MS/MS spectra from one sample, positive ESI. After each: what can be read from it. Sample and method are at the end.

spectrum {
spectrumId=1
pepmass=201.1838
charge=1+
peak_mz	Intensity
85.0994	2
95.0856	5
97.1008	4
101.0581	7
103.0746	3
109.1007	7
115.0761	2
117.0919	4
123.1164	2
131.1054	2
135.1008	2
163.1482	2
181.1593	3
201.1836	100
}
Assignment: The ion is C12H25O2+. Estimated probability 1.00. Elutes at 371 s.
Fragment ions: 201.1836: C12H25O2+ (precursor); 131.1054: C7H15O2+ loss of C5H10; 123.1164: C9H15+ loss of C3H10O2; 115.0761: C6H11O2+ loss of C6H14; 109.1007: C8H13+ loss of C4H12O2; 103.0746: C5H11O2+ loss of C7H14; 101.0581: C5H9O2+; 97.1008: C7H13+; 95.0856: C7H11+; 85.0994: C6H13+

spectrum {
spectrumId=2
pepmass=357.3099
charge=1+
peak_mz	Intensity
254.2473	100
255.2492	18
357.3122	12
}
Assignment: The ion is C20H41N2O3+. Estimated probability 0.98. Elutes at 292 s.
Fragment ions: 357.3122: C20H41N2O3+ (precursor); 254.2473: C16H32NO+

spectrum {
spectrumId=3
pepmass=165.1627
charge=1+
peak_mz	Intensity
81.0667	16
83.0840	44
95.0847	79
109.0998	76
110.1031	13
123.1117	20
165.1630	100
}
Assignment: The ion is C12H21+. Estimated probability 1.00. Elutes at 372 s.
Fragment ions: 165.1630: C12H21+ (precursor); 109.0998: C8H13+ loss of C4H8; 95.0847: C7H11+ loss of C5H10; 83.0840: C6H11+ loss of C6H10

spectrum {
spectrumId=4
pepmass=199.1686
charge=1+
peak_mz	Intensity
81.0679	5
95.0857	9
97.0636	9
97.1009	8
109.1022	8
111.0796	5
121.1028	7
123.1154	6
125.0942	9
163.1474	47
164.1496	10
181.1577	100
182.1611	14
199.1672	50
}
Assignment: The ion is C12H23O2+. Estimated probability 1.00. Elutes at 349 s.
Fragment ions: 199.1672: C12H23O2+ (precursor); 181.1577: C12H21O+ loss of H2O; 163.1474: C12H19+ loss of 2 H2O; 125.0942: C8H13O+ loss of C4H10O; 123.1154: C9H15+ loss of C3H8O2; 111.0796: C7H11O+ loss of C5H12O; 97.1009: C7H13+; 97.0636: C6H9O+; 95.0857: C7H11+

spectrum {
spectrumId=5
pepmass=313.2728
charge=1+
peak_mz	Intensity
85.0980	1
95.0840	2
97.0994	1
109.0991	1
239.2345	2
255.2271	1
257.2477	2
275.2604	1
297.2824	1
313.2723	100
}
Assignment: The ion is C19H37O3+. Estimated probability 1.00. Elutes at 428 s.
Fragment ions: 313.2723: C19H37O3+ (precursor); 257.2477: C16H33O2+ loss of C3H4O; 239.2345: C16H31O+ loss of C3H6O2; 97.0994: C7H13+; 95.0840: C7H11+

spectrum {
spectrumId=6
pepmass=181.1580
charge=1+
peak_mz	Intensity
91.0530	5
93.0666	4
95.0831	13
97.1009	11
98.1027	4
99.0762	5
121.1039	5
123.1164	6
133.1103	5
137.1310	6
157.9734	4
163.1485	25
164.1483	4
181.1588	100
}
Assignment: Likely formula C12H20O ([M+H]+, ion C12H21O+). Estimated probability 0.92. Elutes at 348 s.
Chance of each structure for C12H24O3 [M+H-2H2O]+: 12-Hydroxy lauric acid, O=C(O)CCCCCCCCCCCO (0.19); something else (0.81)
Fragment ions: 181.1588: C12H21O+ (precursor); 163.1485: C12H19+ loss of H2O; 137.1310: C10H17+ loss of C2H4O; 123.1164: C9H15+ loss of C3H6O; 97.1009: C7H13+ loss of C5H8O; 91.0530: C7H7+ loss of C5H14O

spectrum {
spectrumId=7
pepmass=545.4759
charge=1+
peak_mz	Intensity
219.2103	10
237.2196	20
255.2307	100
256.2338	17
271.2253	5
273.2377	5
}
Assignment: The ion is C32H65O6+. Estimated probability 0.99. Elutes at 365 s.
Fragment ions: 271.2253: C16H31O3+; 255.2307: C16H31O2+; 237.2196: C16H29O+; 219.2103: C16H27+

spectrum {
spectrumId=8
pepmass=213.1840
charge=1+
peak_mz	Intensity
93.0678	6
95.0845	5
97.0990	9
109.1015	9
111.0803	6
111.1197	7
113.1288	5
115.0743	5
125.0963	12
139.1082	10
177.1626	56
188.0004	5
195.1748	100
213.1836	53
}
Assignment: The ion is C13H25O2+. Estimated probability 0.92. Elutes at 373 s.
Fragment ions: 213.1836: C13H25O2+ (precursor); 195.1748: C13H23O+ loss of H2O; 177.1626: C13H21+ loss of 2 H2O; 125.0963: C8H13O+ loss of C5H12O; 115.0743: C6H11O2+ loss of C7H14; 111.0803: C7H11O+; 109.1015: C8H13+; 95.0845: C7H11+

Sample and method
Sample origin: Homo sapiens
Instrument: maXis
Preparation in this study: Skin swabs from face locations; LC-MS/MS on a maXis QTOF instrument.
Material: facial skin swab
Time: day 14, 88 hours after use
Treatment: Colgate facial cleanser
Study: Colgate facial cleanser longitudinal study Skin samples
